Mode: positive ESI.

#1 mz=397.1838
mz:81.0702; h:94; annotation:C6H9+
mz:93.0700; h:95; annotation:C7H9+
mz:107.0857; h:96; annotation:C8H11+
mz:117.0548; h:354; annotation:C5H9O3+
mz:118.0582; h:130
mz:125.0964; h:100; annotation:C8H13O+
mz:169.1225; h:261; annotation:C10H17O2+
mz:170.1260; h:352
mz:379.3137; h:192
mz:397.1852; h:1000; annotation:C18H30NaO8+ precursor
What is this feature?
C18H30NaO8+; most likely C18H30O8 as [M+Na]+. No structure assigned. Another ion of the same compound would help confirm this. Estimated probability 0.92. RT = 563 s

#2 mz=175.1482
mz:81.0701; h:125; annotation:C6H9+ (C7H10 lost)
mz:91.0544; h:134; annotation:C7H7+ (C6H12 lost)
mz:93.0700; h:143; annotation:C7H9+ (C6H10 lost)
mz:95.0857; h:114; annotation:C7H11+ (C6H8 lost)
mz:105.0700; h:166; annotation:C8H9+ (C5H10 lost)
mz:107.0856; h:71; annotation:C8H11+ (C5H8 lost)
mz:119.0857; h:311; annotation:C9H11+ (C4H8 lost)
mz:133.1013; h:350; annotation:C10H13+ (C3H6 lost)
mz:147.1170; h:198; annotation:C11H15+ (C2H4 lost)
mz:175.1483; h:1000; annotation:C13H19+ precursor
What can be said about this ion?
Ion formula C13H19+; adduct and structure open. Estimated probability 1.00. RT = 552 s

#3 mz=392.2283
mz:83.0492; h:109; annotation:C5H7O+
mz:97.0648; h:69; annotation:C6H9O+
mz:111.0440; h:694; annotation:C6H7O2+
mz:115.0753; h:343; annotation:C6H11O2+
mz:129.0545; h:206; annotation:C6H9O3+
mz:143.0702; h:643; annotation:C7H11O3+
mz:161.0808; h:406; annotation:C7H13O4+
mz:183.1015; h:121; annotation:C10H15O3+
mz:215.1278; h:1000; annotation:C11H19O4+
mz:361.1857; h:46; annotation:C17H29O8+ (CH5N lost)
Identity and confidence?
C18H34NO8+; most likely C18H30O8 as [M+NH4]+. No structure assigned. Estimated probability 1.00. RT = 561 s.
Chance of each structure for C18H30O8 [M+NH4]+: COC(=O)CCCCC(=O)OCCCCOC(=O)CCCCC(=O)OC, p=0.31; none of these, p=0.69

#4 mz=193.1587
mz:81.0701; h:306; annotation:C6H9+
mz:93.0700; h:231; annotation:C7H9+
mz:95.0857; h:506; annotation:C7H11+ (C6H10O lost)
mz:109.1014; h:285; annotation:C8H13+ (C5H8O lost)
mz:119.0857; h:359; annotation:C9H11+ (C4H10O lost)
mz:133.1013; h:419; annotation:C10H13+ (C3H8O lost)
mz:147.1170; h:214; annotation:C11H15+ (C2H6O lost)
mz:149.1327; h:207; annotation:C11H17+ (C2H4O lost)
mz:175.1484; h:1000; annotation:C13H19+ (H2O lost)
mz:193.1601; h:950; annotation:C13H21O+ precursor
Which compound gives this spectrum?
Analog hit: FA 14:1 | [M+H-H2O]+ | delta -16.0313 | -CH4. That gives C13H21O+. The link is tentative. RT = 553 s

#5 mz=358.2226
mz:165.0912; h:574; annotation:C10H13O2+
mz:179.1069; h:270; annotation:C11H15O2+
mz:183.0654; h:136; annotation:C9H11O4+
mz:207.1018; h:802
mz:221.1176; h:101
mz:225.1125; h:1000; annotation:C12H17O4+
mz:239.1281; h:114; annotation:C13H19O4+
mz:291.1595; h:138; annotation:C17H23O4+ (CH9NO2 lost)
mz:309.1701; h:500; annotation:C17H25O5+ (CH7NO lost)
mz:323.1859; h:155; annotation:C18H27O5+ (H2O + NH3 lost)
Which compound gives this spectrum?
C18H32NO6+; most likely C18H28O6 as [M+NH4]+. No structure assigned. Estimated probability 0.99. RT = 556 s

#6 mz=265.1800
mz:119.0857; h:40; annotation:C9H11+
mz:131.0857; h:50; annotation:C10H11+
mz:145.1014; h:241; annotation:C11H13+
mz:159.1171; h:225; annotation:C12H15+
mz:191.1068; h:158; annotation:C12H15O2+ (C4H10O lost)
mz:201.1639; h:250; annotation:C15H21+ (CH2O2 + H2O lost)
mz:205.1226; h:113; annotation:C13H17O2+ (C3H8O lost)
mz:219.1746; h:61; annotation:C15H23O+ (CH2O2 lost)
mz:247.1696; h:1000; annotation:C16H23O2+ (H2O lost)
mz:265.1805; h:78; annotation:C16H25O3+ precursor
What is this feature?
C16H25O3+; most likely C16H24O3 as [M+H]+. No structure assigned. Estimated probability 0.90. RT = 563 s

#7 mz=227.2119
mz:81.0701; h:36
mz:83.0858; h:35
mz:95.0857; h:45; annotation:C7H11+
mz:100.1122; h:471; annotation:C6H14N+
mz:107.0858; h:22
mz:109.1013; h:25
mz:209.1656; h:140
mz:210.1855; h:1000; annotation:C13H24NO+ (NH3 lost)
mz:227.2108; h:68; annotation:C13H27N2O+ precursor
Best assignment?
C13H27N2O+; most likely C13H26N2O as [M+H]+. No structure assigned. Estimated probability 0.80. RT = 553 s

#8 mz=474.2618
mz:79.0545; h:204; annotation:C6H7+
mz:81.0702; h:249; annotation:C6H9+
mz:91.0544; h:206; annotation:C7H7+
mz:93.0701; h:241; annotation:C7H9+
mz:95.0857; h:244; annotation:C7H11+
mz:105.0700; h:224; annotation:C8H9+
mz:107.0857; h:211; annotation:C8H11+
mz:119.0857; h:259; annotation:C9H11+
mz:333.2429; h:1000; annotation:C21H33O3+
mz:451.0524; h:221
What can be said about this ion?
LPE 18:4, C23H40NO7P, [M+H]+; lysophosphatidylethanolamine by its class-specific fragments. RT = 559 s

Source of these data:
Source given for the study: Ocean Environmental Samples
Mass spectrometer: Q Exactive
Method: Q Exactive
Project: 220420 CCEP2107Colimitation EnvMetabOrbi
